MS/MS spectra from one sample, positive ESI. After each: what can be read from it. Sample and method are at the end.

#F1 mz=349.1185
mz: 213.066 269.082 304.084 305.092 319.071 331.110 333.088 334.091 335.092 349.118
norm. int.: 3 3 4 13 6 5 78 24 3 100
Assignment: Likely formula C20H16N2O4 ([M+H]+, ion C20H17N2O4+). tR 4.3 min.
Peak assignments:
- 349.118: precursor
- 333.088: C19H13N2O4+ (loss of CH4)
- 331.110: C20H15N2O3+ (loss of H2O)
- 213.066: C12H9N2O2+ (loss of C8H8O2)

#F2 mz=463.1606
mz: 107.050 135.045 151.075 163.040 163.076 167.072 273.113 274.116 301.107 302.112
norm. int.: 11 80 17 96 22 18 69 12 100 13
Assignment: Ion formula C23H27O10+; adduct and structure open. tR 4.1 min.
Peak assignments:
- 301.107: C17H17O5+ (loss of C6H10O5)
- 273.113: C16H17O4+ (loss of C7H10O6)
- 167.072: C9H11O3+
- 163.076: C10H11O2+
- 163.040: C9H7O3+
- 151.075: C9H11O2+
- 135.045: C8H7O2+
- 107.050: C7H7O+

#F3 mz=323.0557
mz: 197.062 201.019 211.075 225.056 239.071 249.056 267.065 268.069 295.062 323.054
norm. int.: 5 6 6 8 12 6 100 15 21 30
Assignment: Likely formula C18H10O6 ([M+H]+, ion C18H11O6+). tR 3.9 min.
Peak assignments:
- 323.054: precursor
- 295.062: C17H11O5+ (loss of CO)
- 267.065: C16H11O4+ (loss of C2O2)
- 249.056: C16H9O3+ (loss of C2H2O3)
- 239.071: C15H11O3+ (loss of C3O3)
- 225.056: C14H9O3+ (loss of C4H2O3)
Structure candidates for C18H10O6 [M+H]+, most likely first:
- 7-hydroxy-3-(7-hydroxy-2-oxochromen-3-yl)chromen-2-one, O=c1oc2cc(O)ccc2cc1-c1cc2ccc(O)cc2oc1=O 0.14
- O=c1ccc2cc(-c3cc4ccc(O)cc4oc3=O)c(O)cc2o1 (in silico) 0.04
- none of these 0.82

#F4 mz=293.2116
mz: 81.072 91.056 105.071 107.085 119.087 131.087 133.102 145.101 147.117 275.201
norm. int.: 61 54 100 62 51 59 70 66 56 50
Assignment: Ion formula C18H29O3+; adduct and structure open. tR 4.5 min.
Peak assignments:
- 275.201: C18H27O2+ (loss of H2O)
- 147.117: C11H15+ (loss of C7H14O3)
- 145.101: C11H13+ (loss of C7H16O3)
- 133.102: C10H13+ (loss of C8H16O3)
- 131.087: C10H11+ (loss of C8H18O3)
- 119.087: C9H11+ (loss of C9H18O3)
- 105.071: C8H9+ (loss of C10H20O3)
- 91.056: C7H7+

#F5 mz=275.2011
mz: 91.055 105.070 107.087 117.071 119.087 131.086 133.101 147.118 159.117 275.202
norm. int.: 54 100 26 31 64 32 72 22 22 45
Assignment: Ion formula C18H27O2+; adduct and structure open. Class: Fatty Acyls. Possibly formed in the source. tR 4.5 min.
Peak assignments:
- 275.202: precursor
- 147.118: C11H15+ (loss of C7H12O2)
- 133.101: C10H13+ (loss of C8H14O2)
- 131.086: C10H11+ (loss of C8H16O2)
- 119.087: C9H11+ (loss of C9H16O2)
- 117.071: C9H9+ (loss of C9H18O2)
- 105.070: C8H9+ (loss of C10H18O2)
- 91.055: C7H7+ (loss of C11H20O2)

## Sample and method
Organism or sample type: Ceratotherium simum simum
MS platform: maXis
Study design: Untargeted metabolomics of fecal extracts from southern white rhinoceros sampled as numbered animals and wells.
Material: feces
Method: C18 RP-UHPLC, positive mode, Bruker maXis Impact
Extract: methanol
Data set: SD Zoo - TheWilds - Maxis
Keywords: Rhino, fecal
MassIVE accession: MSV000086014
